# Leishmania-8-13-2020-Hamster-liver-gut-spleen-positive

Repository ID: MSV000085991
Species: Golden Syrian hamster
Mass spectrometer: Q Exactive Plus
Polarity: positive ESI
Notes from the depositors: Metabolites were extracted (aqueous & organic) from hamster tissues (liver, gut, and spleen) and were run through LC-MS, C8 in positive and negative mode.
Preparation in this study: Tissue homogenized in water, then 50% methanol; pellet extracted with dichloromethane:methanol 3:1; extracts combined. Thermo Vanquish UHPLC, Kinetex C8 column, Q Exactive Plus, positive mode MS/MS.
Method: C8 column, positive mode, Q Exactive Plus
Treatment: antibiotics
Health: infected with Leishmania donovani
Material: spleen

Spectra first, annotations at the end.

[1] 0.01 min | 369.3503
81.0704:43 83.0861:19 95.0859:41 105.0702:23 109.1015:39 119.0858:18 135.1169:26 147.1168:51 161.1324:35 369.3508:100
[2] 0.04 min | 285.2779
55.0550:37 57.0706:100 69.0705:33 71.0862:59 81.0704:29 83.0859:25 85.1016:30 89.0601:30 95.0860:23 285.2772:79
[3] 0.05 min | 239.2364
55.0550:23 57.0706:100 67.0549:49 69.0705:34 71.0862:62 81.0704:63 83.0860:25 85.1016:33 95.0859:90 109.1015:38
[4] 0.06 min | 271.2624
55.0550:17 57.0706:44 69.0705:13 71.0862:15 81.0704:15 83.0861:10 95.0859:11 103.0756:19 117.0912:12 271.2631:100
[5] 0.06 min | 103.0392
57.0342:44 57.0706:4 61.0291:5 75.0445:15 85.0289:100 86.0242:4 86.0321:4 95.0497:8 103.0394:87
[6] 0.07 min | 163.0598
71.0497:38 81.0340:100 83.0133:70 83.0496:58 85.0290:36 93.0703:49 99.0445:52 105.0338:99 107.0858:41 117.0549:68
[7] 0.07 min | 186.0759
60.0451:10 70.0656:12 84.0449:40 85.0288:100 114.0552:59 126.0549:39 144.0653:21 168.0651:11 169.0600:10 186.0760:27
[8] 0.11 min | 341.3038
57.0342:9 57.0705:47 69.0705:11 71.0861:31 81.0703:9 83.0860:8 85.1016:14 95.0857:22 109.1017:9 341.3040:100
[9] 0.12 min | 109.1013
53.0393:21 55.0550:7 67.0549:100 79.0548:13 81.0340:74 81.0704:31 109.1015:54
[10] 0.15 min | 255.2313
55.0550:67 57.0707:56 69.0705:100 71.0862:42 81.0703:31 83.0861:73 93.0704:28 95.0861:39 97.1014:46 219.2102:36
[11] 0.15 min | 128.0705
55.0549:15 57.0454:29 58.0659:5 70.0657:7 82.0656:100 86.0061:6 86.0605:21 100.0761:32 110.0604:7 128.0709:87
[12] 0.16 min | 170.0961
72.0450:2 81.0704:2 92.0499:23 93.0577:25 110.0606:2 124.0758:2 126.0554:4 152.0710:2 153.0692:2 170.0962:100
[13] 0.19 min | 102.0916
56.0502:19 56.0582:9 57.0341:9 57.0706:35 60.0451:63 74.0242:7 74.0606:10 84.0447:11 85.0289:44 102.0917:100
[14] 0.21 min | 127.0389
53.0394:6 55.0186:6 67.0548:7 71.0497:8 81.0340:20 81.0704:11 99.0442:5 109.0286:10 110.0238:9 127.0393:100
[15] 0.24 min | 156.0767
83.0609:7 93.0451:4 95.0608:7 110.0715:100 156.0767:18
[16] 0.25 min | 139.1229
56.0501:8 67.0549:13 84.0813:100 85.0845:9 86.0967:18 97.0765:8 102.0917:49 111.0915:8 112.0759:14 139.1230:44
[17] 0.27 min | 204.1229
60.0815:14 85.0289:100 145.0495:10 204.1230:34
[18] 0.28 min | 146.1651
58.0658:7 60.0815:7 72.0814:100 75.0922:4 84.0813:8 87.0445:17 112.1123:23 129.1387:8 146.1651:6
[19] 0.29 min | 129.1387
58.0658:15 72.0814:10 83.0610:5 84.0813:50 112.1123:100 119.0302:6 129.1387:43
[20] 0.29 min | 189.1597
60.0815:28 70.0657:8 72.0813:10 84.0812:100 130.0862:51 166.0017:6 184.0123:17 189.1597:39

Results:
1 (369.3503): The ion is C27H45+. Class: Steroids and steroid derivatives.
2 (285.2779): C18H36O2, [M+H]+: Methyl heptadecanoate or an isomer (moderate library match). CCCCCCCCCCCCCCCCC(=O)OC Branching and double-bond position are not determined by this spectrum. Belongs to Lipids and lipid-like molecules > Fatty Acyls.
3 (239.2364): The ion is C16H31O+. Class: Fatty Acyls.
4 (271.2624): C17H35O2+; most likely C17H34O2 as [M+H]+. No structure assigned. Class: Fatty Acyls. (p = 0.96).
Possible structures for C17H34O2 [M+H]+ (probability): Methyl hexadecanoate, CCCCCCCCCCCCCCCC(=O)OC: 37%; none of these: 63%
5 (103.0392): C4H7O3+; most likely C4H6O3 as [M+H]+. No structure assigned. (p = 0.98).
Possible structures for C4H6O3 [M+H]+ (probability): 2-Oxobutyric acid, CCC(=O)C(=O)O: 12%; 3-hydroxy-2-methoxyprop-2-enal, COC(C=O)=CO: 10%; Methyl pyruvate, COC(=O)C(C)=O: 5%; Acetoacetic acid, CC(=O)CC(=O)O: 4%; none of these: 69%
6 (163.0598): The ion is C6H11O5+. (p = 0.98)
7 (186.0759): The ion is C8H12NO4+.
8 (341.3038): Peaks explained: 95.0857 C7H11+, 85.1016 C6H13+, 71.0861 C5H11+, 57.0705 C4H9+. The ion is C21H41O3+. Class: Glycerolipids. (p = 1.00)
9 (109.1013): The ion is C8H13+.
10 (255.2313): The ion is C16H31O2+. Class: Fatty Acyls.
11 (128.0705): Assigned ions: 110.0604 C6H8NO+, 100.0761 C5H10NO+, 86.0605 C4H8NO+, 82.0656 C5H8N+, 70.0657 C4H8N+, 55.0549 C4H7+. The ion is C6H10NO2+. (p = 1.00)
12 (170.0961): The ion is C12H12N+. Class: Benzene and substituted derivatives.
13 (102.0916): The ion is C5H12NO+.
14 (127.0389): The ion is C6H7O3+.
15 (156.0767): The precursor loses CH2O2 (formic acid (or H2O + CO)) to 110.0715. Marker ions: 110.0715 histidine immonium. histidine, C6H9N3O2, [M+H]+, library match (level 2). SMILES NC(Cc1cnc[nH]1)C(=O)O. Belongs to Organic acids and derivatives > Carboxylic acids and derivatives.
16 (139.1229): C8H15N2+; most likely C8H14N2 as [M+H]+. No structure assigned. (p = 0.95)
17 (204.1229): The ion is C9H18NO4+. Class: Carboxylic acids and derivatives.
18 (146.1651): [M+H]+ of spermidine (C7H19N3); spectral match. NCCCCNCCCN. Class: Organonitrogen compounds.
19 (129.1387): The ion is C7H17N2+. Class: Organonitrogen compounds. Possibly formed in the source.
20 (189.1597): Main product ions: 130.0862 C6H12NO2+, 84.0812 C5H10N+, 72.0813 C4H10N+, 70.0657 C4H8N+, 60.0815 C3H10N+. The ion is C9H21N2O2+. Class: Carboxylic acids and derivatives. (p = 1.00)
